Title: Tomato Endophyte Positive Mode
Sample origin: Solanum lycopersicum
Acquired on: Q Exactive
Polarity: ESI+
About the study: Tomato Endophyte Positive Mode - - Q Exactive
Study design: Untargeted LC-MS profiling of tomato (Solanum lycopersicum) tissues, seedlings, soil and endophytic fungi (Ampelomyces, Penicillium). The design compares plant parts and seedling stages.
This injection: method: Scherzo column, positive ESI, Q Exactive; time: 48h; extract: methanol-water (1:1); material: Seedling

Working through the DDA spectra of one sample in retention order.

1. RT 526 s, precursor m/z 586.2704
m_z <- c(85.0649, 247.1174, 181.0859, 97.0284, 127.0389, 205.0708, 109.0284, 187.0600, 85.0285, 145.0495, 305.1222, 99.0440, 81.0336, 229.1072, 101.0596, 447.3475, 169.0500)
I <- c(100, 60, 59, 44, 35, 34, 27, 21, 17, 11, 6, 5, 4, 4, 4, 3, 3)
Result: C24H44NO15+; most likely C24H40O15 as [M+NH4]+. No structure assigned.
Fragment ions: m/z 81.0336 C5H5O+; m/z 85.0285 C4H5O2+; m/z 85.0649 C5H9O+; m/z 97.0284 C5H5O2+; m/z 99.0440 C5H7O2+; m/z 109.0284 C6H5O2+; m/z 127.0389 C6H7O3+; m/z 145.0495 C6H9O4+; m/z 181.0859 C10H13O3+; m/z 187.0600 C8H11O5+; m/z 205.0708 C8H13O6+; m/z 229.1072 C11H17O5+; m/z 247.1174 C11H19O6+; m/z 305.1222 C13H21O8+

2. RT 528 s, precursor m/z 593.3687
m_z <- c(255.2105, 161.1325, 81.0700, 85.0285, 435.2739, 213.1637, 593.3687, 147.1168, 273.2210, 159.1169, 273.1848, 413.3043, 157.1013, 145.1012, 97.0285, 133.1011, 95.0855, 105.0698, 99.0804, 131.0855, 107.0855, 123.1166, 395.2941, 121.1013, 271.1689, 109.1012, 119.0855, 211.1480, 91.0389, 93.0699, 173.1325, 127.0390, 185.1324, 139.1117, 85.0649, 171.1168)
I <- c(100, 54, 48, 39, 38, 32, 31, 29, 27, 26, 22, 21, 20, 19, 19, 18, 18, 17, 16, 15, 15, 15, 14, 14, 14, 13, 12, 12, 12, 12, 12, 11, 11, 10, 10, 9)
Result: Composition C33H53O9+; not identified further. Likely class: Steroids and steroid derivatives.
Fragment ions: m/z 81.0700 C6H9+; m/z 85.0285 C4H5O2+; m/z 85.0649 C5H9O+; m/z 91.0389 C3H7O3+; m/z 93.0699 C7H9+; m/z 95.0855 C7H11+; m/z 97.0285 C5H5O2+; m/z 99.0804 C6H11O+; m/z 105.0698 C8H9+; m/z 107.0855 C8H11+; m/z 109.1012 C8H13+; m/z 119.0855 C9H11+; m/z 121.1013 C9H13+; m/z 123.1166 C9H15+; m/z 127.0390 C6H7O3+; m/z 131.0855 C10H11+; m/z 133.1011 C10H13+; m/z 139.1117 C9H15O+; m/z 145.1012 C11H13+; m/z 147.1168 C11H15+; m/z 157.1013 C12H13+; m/z 159.1169 C12H15+; m/z 161.1325 C12H17+; m/z 171.1168 C13H15+; m/z 173.1325 C13H17+; m/z 185.1324 C14H17+; m/z 211.1480 C16H19+; m/z 213.1637 C16H21+; m/z 255.2105 C19H27+; m/z 271.1689 C18H23O2+; m/z 273.1848 C18H25O2+; m/z 273.2210 C19H29O+; m/z 395.2941 C27H39O2+; m/z 413.3043 C27H41O3+; m/z 435.2739 C25H39O6+; m/z 593.3687 precursor

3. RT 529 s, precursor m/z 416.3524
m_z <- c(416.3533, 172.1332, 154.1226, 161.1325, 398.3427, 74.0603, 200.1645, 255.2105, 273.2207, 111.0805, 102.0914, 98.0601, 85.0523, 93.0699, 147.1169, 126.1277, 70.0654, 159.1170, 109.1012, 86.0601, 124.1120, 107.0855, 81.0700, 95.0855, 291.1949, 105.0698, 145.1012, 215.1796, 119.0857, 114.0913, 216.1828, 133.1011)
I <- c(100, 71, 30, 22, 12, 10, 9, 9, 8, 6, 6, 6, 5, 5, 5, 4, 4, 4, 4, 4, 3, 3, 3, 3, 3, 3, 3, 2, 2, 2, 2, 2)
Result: Composition C27H46NO2+; not identified further. Likely class: Steroids and steroid derivatives.
Fragment ions: m/z 70.0654 C4H8N+; m/z 74.0603 C3H8NO+; m/z 81.0700 C6H9+; m/z 86.0601 C4H8NO+; m/z 93.0699 C7H9+; m/z 95.0855 C7H11+; m/z 98.0601 C5H8NO+; m/z 102.0914 C5H12NO+; m/z 107.0855 C8H11+; m/z 109.1012 C8H13+; m/z 111.0805 C7H11O+; m/z 124.1120 C8H14N+; m/z 126.1277 C8H16N+; m/z 147.1169 C11H15+; m/z 154.1226 C9H16NO+; m/z 159.1170 C12H15+; m/z 161.1325 C12H17+; m/z 172.1332 C9H18NO2+; m/z 200.1645 C11H22NO2+; m/z 255.2105 C19H27+; m/z 273.2207 C19H29O+; m/z 398.3427 C27H44NO+ (loss of H2O); m/z 416.3533 precursor

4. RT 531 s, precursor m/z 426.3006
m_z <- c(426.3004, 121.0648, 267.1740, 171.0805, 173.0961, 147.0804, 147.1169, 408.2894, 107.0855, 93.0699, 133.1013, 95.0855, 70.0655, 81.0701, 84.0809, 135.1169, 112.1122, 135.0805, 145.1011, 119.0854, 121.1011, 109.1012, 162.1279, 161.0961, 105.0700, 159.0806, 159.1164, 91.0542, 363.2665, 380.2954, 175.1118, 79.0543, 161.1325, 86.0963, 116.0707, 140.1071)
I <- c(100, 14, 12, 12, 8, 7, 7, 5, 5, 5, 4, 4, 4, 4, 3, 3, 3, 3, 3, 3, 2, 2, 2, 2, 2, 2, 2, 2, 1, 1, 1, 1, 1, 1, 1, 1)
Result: Composition C27H40NO3+; not identified further.
Fragment ions: m/z 70.0655 C4H8N+; m/z 79.0543 C6H7+; m/z 81.0701 C6H9+; m/z 84.0809 C5H10N+; m/z 86.0963 C5H12N+; m/z 91.0542 C7H7+; m/z 93.0699 C7H9+; m/z 95.0855 C7H11+; m/z 105.0700 C8H9+; m/z 107.0855 C8H11+; m/z 109.1012 C8H13+; m/z 112.1122 C7H14N+; m/z 116.0707 C5H10NO2+; m/z 119.0854 C9H11+; m/z 121.0648 C8H9O+; m/z 121.1011 C9H13+; m/z 133.1013 C10H13+; m/z 135.0805 C9H11O+; m/z 135.1169 C10H15+; m/z 140.1071 C8H14NO+; m/z 145.1011 C11H13+; m/z 147.0804 C10H11O+; m/z 147.1169 C11H15+; m/z 159.0806 C11H11O+; m/z 159.1164 C12H15+; m/z 161.0961 C11H13O+; m/z 161.1325 C12H17+; m/z 162.1279 C11H16N+; m/z 171.0805 C12H11O+; m/z 173.0961 C12H13O+; m/z 175.1118 C12H15O+; m/z 267.1740 C19H23O+; m/z 380.2954 C26H38NO+ (loss of CH2O2); m/z 408.2894 C27H38NO2+ (loss of H2O); m/z 426.3004 precursor

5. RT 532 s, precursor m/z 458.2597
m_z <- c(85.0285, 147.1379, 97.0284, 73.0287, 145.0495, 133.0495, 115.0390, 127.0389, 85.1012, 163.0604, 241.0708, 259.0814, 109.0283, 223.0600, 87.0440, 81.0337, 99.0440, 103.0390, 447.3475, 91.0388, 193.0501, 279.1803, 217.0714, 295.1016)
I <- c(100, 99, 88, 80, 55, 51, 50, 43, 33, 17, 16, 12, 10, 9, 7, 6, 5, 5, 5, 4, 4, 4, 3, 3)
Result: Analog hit: 2-octoxy-6-[[(2S,3R,4S,5R)-3,4,5-trihydroxyoxan-2-yl]oxymethyl]oxane-3,4,5-triol | CCCCCCCCOC1OC(COC2OCC(O)C(O)C2O)C(O)C(O)C1O | [M+NH4]+ | delta +15.9949 | +O. Ion C19H40NO11+, neutral C19H36O11. Probably an extra oxygen (hydroxylated or oxidized form); the site is not known. The formula is firmer than the structure.
Fragment ions: m/z 73.0287 C3H5O2+; m/z 81.0337 C5H5O+; m/z 85.0285 C4H5O2+; m/z 87.0440 C4H7O2+; m/z 91.0388 C3H7O3+; m/z 97.0284 C5H5O2+; m/z 99.0440 C5H7O2+; m/z 103.0390 C4H7O3+; m/z 109.0283 C6H5O2+; m/z 115.0390 C5H7O3+; m/z 127.0389 C6H7O3+; m/z 133.0495 C5H9O4+; m/z 145.0495 C6H9O4+; m/z 163.0604 C6H11O5+; m/z 193.0501 C10H9O4+; m/z 223.0600 C11H11O5+; m/z 241.0708 C11H13O6+

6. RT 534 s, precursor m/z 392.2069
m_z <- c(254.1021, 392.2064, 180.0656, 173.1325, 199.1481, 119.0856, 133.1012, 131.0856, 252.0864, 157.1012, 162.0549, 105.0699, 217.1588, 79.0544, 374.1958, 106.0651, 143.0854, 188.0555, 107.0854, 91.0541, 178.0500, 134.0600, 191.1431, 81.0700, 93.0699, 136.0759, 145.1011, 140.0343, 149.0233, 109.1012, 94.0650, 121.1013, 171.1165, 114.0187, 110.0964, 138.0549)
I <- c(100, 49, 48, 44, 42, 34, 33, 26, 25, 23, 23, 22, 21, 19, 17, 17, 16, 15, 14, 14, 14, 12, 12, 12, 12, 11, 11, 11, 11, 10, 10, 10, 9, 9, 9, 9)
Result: C21H30NO6+; most likely C21H29NO6 as [M+H]+. No structure assigned.
Fragment ions: m/z 79.0544 C6H7+; m/z 81.0700 C6H9+; m/z 91.0541 C7H7+; m/z 93.0699 C7H9+; m/z 94.0650 C6H8N+; m/z 105.0699 C8H9+; m/z 106.0651 C7H8N+; m/z 107.0854 C8H11+; m/z 109.1012 C8H13+; m/z 110.0964 C7H12N+; m/z 114.0187 C4H4NO3+; m/z 119.0856 C9H11+; m/z 121.1013 C9H13+; m/z 131.0856 C10H11+; m/z 133.1012 C10H13+; m/z 134.0600 C8H8NO+; m/z 136.0759 C8H10NO+; m/z 138.0549 C7H8NO2+; m/z 140.0343 C6H6NO3+; m/z 143.0854 C11H11+; m/z 145.1011 C11H13+; m/z 149.0233 C8H5O3+; m/z 157.1012 C12H13+; m/z 162.0549 C9H8NO2+; m/z 171.1165 C13H15+; m/z 173.1325 C13H17+; m/z 178.0500 C9H8NO3+; m/z 180.0656 C9H10NO3+; m/z 188.0555 C7H10NO5+; m/z 191.1431 C13H19O+; m/z 199.1481 C15H19+; m/z 217.1588 C15H21O+; m/z 252.0864 C12H14NO5+; m/z 254.1021 C12H16NO5+; m/z 374.1958 C21H28NO5+ (loss of H2O); m/z 392.2064 precursor

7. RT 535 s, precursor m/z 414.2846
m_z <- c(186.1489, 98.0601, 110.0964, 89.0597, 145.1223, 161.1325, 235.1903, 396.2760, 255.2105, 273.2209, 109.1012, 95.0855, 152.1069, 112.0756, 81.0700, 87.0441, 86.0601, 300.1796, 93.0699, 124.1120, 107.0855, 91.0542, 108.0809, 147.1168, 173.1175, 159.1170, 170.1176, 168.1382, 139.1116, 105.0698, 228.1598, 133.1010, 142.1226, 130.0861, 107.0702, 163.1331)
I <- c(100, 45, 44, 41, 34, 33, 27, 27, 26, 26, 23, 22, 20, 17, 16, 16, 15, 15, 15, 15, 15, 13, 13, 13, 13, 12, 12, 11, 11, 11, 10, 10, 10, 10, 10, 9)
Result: Composition C22H40NO6+; not identified further.
Fragment ions: m/z 81.0700 C6H9+; m/z 86.0601 C4H8NO+; m/z 87.0441 C4H7O2+; m/z 91.0542 C7H7+; m/z 93.0699 C7H9+; m/z 95.0855 C7H11+; m/z 98.0601 C5H8NO+; m/z 105.0698 C8H9+; m/z 107.0702 C4H11O3+; m/z 107.0855 C8H11+; m/z 108.0809 C7H10N+; m/z 109.1012 C8H13+; m/z 110.0964 C7H12N+; m/z 112.0756 C6H10NO+; m/z 124.1120 C8H14N+; m/z 130.0861 C6H12NO2+; m/z 133.1010 C10H13+; m/z 139.1116 C9H15O+; m/z 142.1226 C8H16NO+; m/z 145.1223 C8H17O2+; m/z 147.1168 C11H15+; m/z 152.1069 C9H14NO+; m/z 159.1170 C12H15+; m/z 161.1325 C12H17+; m/z 163.1331 C8H19O3+; m/z 168.1382 C10H18NO+; m/z 170.1176 C9H16NO2+; m/z 173.1175 C9H17O3+; m/z 186.1489 C10H20NO2+; m/z 228.1598 C12H22NO3+; m/z 235.1903 C12H27O4+; m/z 255.2105 C19H27+; m/z 273.2209 C19H29O+; m/z 300.1796 C15H26NO5+; m/z 396.2760 C22H38NO5+ (loss of H2O)

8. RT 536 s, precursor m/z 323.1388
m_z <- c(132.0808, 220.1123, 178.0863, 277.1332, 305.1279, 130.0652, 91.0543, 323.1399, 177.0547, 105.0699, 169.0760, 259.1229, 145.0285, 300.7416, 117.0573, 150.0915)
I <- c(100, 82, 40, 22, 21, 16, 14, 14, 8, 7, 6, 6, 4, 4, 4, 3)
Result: C19H19N2O3+; most likely C19H18N2O3 as [M+H]+. No structure assigned.
Fragment ions: m/z 91.0543 C7H7+; m/z 105.0699 C8H9+; m/z 130.0652 C9H8N+; m/z 132.0808 C9H10N+; m/z 145.0285 C9H5O2+; m/z 169.0760 C11H9N2+; m/z 177.0547 C10H9O3+; m/z 178.0863 C10H12NO2+; m/z 220.1123 C16H14N+; m/z 259.1229 C18H15N2+ (loss of CH2O2 + H2O); m/z 277.1332 C18H17N2O+ (loss of CH2O2); m/z 305.1279 C19H17N2O2+ (loss of H2O); m/z 323.1399 precursor
Candidates for C19H18N2O3 [M+H]+, with the chance of each: O=C(CNC(Cc1ccccc1)C(=O)O)c1c[nH]c2ccccc12 (in silico) (19%); none of these (81%)

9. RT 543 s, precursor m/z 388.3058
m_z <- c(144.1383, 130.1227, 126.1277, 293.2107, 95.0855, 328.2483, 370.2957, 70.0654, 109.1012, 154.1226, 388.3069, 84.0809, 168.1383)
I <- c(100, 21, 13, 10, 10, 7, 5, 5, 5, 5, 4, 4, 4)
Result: Composition C21H42NO5+; not identified further.
Fragment ions: m/z 70.0654 C4H8N+; m/z 95.0855 C7H11+; m/z 109.1012 C8H13+; m/z 126.1277 C8H16N+; m/z 130.1227 C7H16NO+; m/z 144.1383 C8H18NO+; m/z 154.1226 C9H16NO+; m/z 293.2107 C18H29O3+ (loss of C3H13NO2); m/z 328.2483 C18H34NO4+ (loss of C3H8O); m/z 370.2957 C21H40NO4+ (loss of H2O); m/z 388.3069 precursor

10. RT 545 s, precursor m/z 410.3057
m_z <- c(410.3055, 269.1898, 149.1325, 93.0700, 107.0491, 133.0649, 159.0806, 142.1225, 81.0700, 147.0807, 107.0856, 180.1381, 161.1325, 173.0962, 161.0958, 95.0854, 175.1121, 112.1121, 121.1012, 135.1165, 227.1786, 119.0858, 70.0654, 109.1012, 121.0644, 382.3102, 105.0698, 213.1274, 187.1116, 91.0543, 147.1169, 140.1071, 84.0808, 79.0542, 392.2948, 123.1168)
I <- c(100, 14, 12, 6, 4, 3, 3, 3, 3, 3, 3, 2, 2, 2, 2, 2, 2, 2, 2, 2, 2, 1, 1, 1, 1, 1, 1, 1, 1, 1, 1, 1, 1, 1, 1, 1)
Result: Ion formula probably C27H40NO2+. Another ion of the same compound would help confirm this.
Fragment ions: m/z 70.0654 C4H8N+; m/z 79.0542 C6H7+; m/z 81.0700 C6H9+; m/z 84.0808 C5H10N+; m/z 91.0543 C7H7+; m/z 93.0700 C7H9+; m/z 95.0854 C7H11+; m/z 105.0698 C8H9+; m/z 107.0491 C7H7O+; m/z 107.0856 C8H11+; m/z 109.1012 C8H13+; m/z 112.1121 C7H14N+; m/z 119.0858 C9H11+; m/z 121.0644 C8H9O+; m/z 121.1012 C9H13+; m/z 123.1168 C9H15+; m/z 133.0649 C9H9O+; m/z 135.1165 C10H15+; m/z 140.1071 C8H14NO+; m/z 142.1225 C8H16NO+; m/z 147.0807 C10H11O+; m/z 147.1169 C11H15+; m/z 149.1325 C11H17+; m/z 159.0806 C11H11O+; m/z 161.0958 C11H13O+; m/z 161.1325 C12H17+; m/z 173.0962 C12H13O+; m/z 175.1121 C12H15O+; m/z 180.1381 C11H18NO+; m/z 187.1116 C13H15O+; m/z 213.1274 C15H17O+; m/z 227.1786 C17H23+; m/z 269.1898 C19H25O+; m/z 382.3102 C26H40NO+ (loss of CO); m/z 392.2948 C27H38NO+ (loss of H2O); m/z 410.3055 precursor

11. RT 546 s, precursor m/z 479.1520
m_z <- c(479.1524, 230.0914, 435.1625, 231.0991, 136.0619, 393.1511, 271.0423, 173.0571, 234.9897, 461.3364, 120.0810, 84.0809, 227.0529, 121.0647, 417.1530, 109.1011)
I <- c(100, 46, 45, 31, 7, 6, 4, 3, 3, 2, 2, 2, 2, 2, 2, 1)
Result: C21H28NaO11+; most likely C21H28O11 as [M+Na]+. No structure assigned.
Fragment ions: m/z 173.0571 C9H10NaO2+; m/z 230.0914 C12H15NaO3+•; m/z 231.0991 C12H16NaO3+; m/z 271.0423 C9H12NaO8+; m/z 393.1511 C18H26NaO8+ (loss of C3H2O3); m/z 435.1625 C20H28NaO9+ (loss of CO2); m/z 479.1524 precursor

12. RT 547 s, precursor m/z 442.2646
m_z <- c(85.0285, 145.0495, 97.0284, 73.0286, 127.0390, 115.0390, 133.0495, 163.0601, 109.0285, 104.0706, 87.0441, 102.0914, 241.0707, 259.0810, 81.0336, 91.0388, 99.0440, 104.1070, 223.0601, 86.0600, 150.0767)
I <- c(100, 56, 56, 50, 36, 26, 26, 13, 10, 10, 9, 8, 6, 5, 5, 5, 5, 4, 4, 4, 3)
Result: Composition C19H40NO10+; not identified further.
Fragment ions: m/z 73.0286 C3H5O2+; m/z 81.0336 C5H5O+; m/z 85.0285 C4H5O2+; m/z 87.0441 C4H7O2+; m/z 91.0388 C3H7O3+; m/z 97.0284 C5H5O2+; m/z 99.0440 C5H7O2+; m/z 109.0285 C6H5O2+; m/z 115.0390 C5H7O3+; m/z 127.0390 C6H7O3+; m/z 133.0495 C5H9O4+; m/z 145.0495 C6H9O4+; m/z 163.0601 C6H11O5+; m/z 223.0601 C11H11O5+; m/z 241.0707 C11H13O6+

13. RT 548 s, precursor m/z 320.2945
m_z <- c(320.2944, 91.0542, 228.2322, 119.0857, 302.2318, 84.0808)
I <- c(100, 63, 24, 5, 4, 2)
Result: C21H38NO+; most likely C21H38NO as [M]+. No structure assigned. Likely class: Benzene and substituted derivatives.
Fragment ions: m/z 91.0542 C7H7+; m/z 119.0857 C9H11+; m/z 228.2322 C14H30NO+ (loss of C7H8); m/z 320.2944 precursor
Candidates for C21H38NO [M]+, with the chance of each: benzyl-(12-hydroxydodecyl)-dimethylazanium, C[N+](C)(CCCCCCCCCCCCO)Cc1ccccc1 (48%); benzyl-(2-hydroxydodecyl)-dimethylazanium, CCCCCCCCCCC(O)C[N+](C)(C)Cc1ccccc1 (12%); benzyl-(11-hydroxydodecyl)-dimethylazanium, CC(O)CCCCCCCCCC[N+](C)(C)Cc1ccccc1 (10%); none of these (30%)

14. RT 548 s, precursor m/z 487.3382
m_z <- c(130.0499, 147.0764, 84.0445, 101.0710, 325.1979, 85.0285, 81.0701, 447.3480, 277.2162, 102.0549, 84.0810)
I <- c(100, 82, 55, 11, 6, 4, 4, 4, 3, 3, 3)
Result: C25H47N2O7+; most likely C25H46N2O7 as [M+H]+. No structure assigned. Likely class: Carboxylic acids and derivatives.
Fragment ions: m/z 84.0445 C4H6NO+; m/z 85.0285 C4H5O2+; m/z 101.0710 C4H9N2O+; m/z 130.0499 C5H8NO3+; m/z 147.0764 C5H11N2O3+; m/z 325.1979 C13H29N2O7+

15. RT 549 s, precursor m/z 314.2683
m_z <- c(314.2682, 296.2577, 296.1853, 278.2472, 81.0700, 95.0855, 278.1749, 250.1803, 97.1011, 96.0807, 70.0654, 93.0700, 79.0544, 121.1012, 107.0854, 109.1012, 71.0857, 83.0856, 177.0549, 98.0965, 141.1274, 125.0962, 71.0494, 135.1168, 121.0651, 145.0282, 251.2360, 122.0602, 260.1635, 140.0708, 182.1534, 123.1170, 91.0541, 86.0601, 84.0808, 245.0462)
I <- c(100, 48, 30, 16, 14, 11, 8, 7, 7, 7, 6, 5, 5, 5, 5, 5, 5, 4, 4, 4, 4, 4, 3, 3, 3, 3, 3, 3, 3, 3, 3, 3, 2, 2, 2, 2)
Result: Composition C18H36NO3+; not identified further.
Fragment ions: m/z 70.0654 C4H8N+; m/z 71.0494 C4H7O+; m/z 71.0857 C5H11+; m/z 79.0544 C6H7+; m/z 81.0700 C6H9+; m/z 83.0856 C6H11+; m/z 84.0808 C5H10N+; m/z 86.0601 C4H8NO+; m/z 91.0541 C7H7+; m/z 93.0700 C7H9+; m/z 95.0855 C7H11+; m/z 96.0807 C6H10N+; m/z 97.1011 C7H13+; m/z 98.0965 C6H12N+; m/z 107.0854 C8H11+; m/z 109.1012 C8H13+; m/z 121.0651 C8H9O+; m/z 121.1012 C9H13+; m/z 122.0602 C7H8NO+; m/z 123.1170 C9H15+; m/z 125.0962 C8H13O+; m/z 135.1168 C10H15+; m/z 140.0708 C7H10NO2+; m/z 141.1274 C9H17O+; m/z 182.1534 C11H20NO+; m/z 251.2360 C17H31O+ (loss of CH5NO2); m/z 278.2472 C18H32NO+ (loss of 2 H2O); m/z 296.2577 C18H34NO2+ (loss of H2O); m/z 314.2682 precursor

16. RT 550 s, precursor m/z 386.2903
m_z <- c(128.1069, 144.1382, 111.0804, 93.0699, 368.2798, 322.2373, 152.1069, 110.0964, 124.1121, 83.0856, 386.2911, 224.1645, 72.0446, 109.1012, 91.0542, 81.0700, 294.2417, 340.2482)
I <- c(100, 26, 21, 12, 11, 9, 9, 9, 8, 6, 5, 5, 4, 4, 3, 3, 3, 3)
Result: C21H40NO5+; most likely C21H39NO5 as [M+H]+. No structure assigned.
Fragment ions: m/z 72.0446 C3H6NO+; m/z 83.0856 C6H11+; m/z 93.0699 C7H9+; m/z 109.1012 C8H13+; m/z 110.0964 C7H12N+; m/z 111.0804 C7H11O+; m/z 124.1121 C8H14N+; m/z 128.1069 C7H14NO+; m/z 144.1382 C8H18NO+; m/z 152.1069 C9H14NO+; m/z 224.1645 C13H22NO2+; m/z 322.2373 C19H32NO3+ (loss of C2H8O2); m/z 368.2798 C21H38NO4+ (loss of H2O); m/z 386.2911 precursor

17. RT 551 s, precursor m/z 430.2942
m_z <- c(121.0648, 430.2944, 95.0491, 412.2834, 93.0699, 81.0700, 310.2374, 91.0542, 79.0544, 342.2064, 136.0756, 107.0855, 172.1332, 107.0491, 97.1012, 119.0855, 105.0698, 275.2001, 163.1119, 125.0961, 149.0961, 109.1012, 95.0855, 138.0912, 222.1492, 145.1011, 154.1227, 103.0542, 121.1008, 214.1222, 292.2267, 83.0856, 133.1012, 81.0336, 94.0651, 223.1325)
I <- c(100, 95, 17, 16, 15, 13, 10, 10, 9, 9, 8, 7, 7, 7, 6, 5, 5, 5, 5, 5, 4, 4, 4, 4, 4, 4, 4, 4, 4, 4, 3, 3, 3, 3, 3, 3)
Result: Composition C26H40NO4+; not identified further.
Fragment ions: m/z 79.0544 C6H7+; m/z 81.0700 C6H9+; m/z 91.0542 C7H7+; m/z 93.0699 C7H9+; m/z 95.0491 C6H7O+; m/z 95.0855 C7H11+; m/z 97.1012 C7H13+; m/z 105.0698 C8H9+; m/z 107.0491 C7H7O+; m/z 107.0855 C8H11+; m/z 109.1012 C8H13+; m/z 119.0855 C9H11+; m/z 121.0648 C8H9O+; m/z 125.0961 C8H13O+; m/z 136.0756 C8H10NO+; m/z 138.0912 C8H12NO+; m/z 149.0961 C10H13O+; m/z 163.1119 C11H15O+; m/z 172.1332 C9H18NO2+; m/z 222.1492 C13H20NO2+; m/z 275.2001 C18H27O2+; m/z 310.2374 C18H32NO3+; m/z 342.2064 C21H28NO3+ (loss of C5H12O); m/z 412.2834 C26H38NO3+ (loss of H2O); m/z 430.2944 precursor

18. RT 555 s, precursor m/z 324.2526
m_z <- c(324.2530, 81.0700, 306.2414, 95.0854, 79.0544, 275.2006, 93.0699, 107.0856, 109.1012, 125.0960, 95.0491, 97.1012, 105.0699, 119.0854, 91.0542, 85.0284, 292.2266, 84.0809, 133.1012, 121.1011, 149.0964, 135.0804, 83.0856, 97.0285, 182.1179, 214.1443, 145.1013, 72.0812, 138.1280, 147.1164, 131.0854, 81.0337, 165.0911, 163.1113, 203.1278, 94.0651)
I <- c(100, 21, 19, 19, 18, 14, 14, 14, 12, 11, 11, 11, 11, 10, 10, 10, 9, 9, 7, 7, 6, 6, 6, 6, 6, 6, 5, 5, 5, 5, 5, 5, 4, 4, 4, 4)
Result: Composition C19H34NO3+; not identified further.
Fragment ions: m/z 72.0812 C4H10N+; m/z 79.0544 C6H7+; m/z 81.0337 C5H5O+; m/z 81.0700 C6H9+; m/z 83.0856 C6H11+; m/z 84.0809 C5H10N+; m/z 85.0284 C4H5O2+; m/z 91.0542 C7H7+; m/z 93.0699 C7H9+; m/z 94.0651 C6H8N+; m/z 95.0491 C6H7O+; m/z 95.0854 C7H11+; m/z 97.0285 C5H5O2+; m/z 97.1012 C7H13+; m/z 105.0699 C8H9+; m/z 107.0856 C8H11+; m/z 109.1012 C8H13+; m/z 119.0854 C9H11+; m/z 121.1011 C9H13+; m/z 125.0960 C8H13O+; m/z 131.0854 C10H11+; m/z 133.1012 C10H13+; m/z 135.0804 C9H11O+; m/z 138.1280 C9H16N+; m/z 145.1013 C11H13+; m/z 147.1164 C11H15+; m/z 149.0964 C10H13O+; m/z 163.1113 C11H15O+; m/z 165.0911 C10H13O2+; m/z 182.1179 C10H16NO2+; m/z 214.1443 C11H20NO3+; m/z 275.2006 C18H27O2+ (loss of CH7NO); m/z 292.2266 C18H30NO2+ (loss of CH4O); m/z 324.2530 precursor
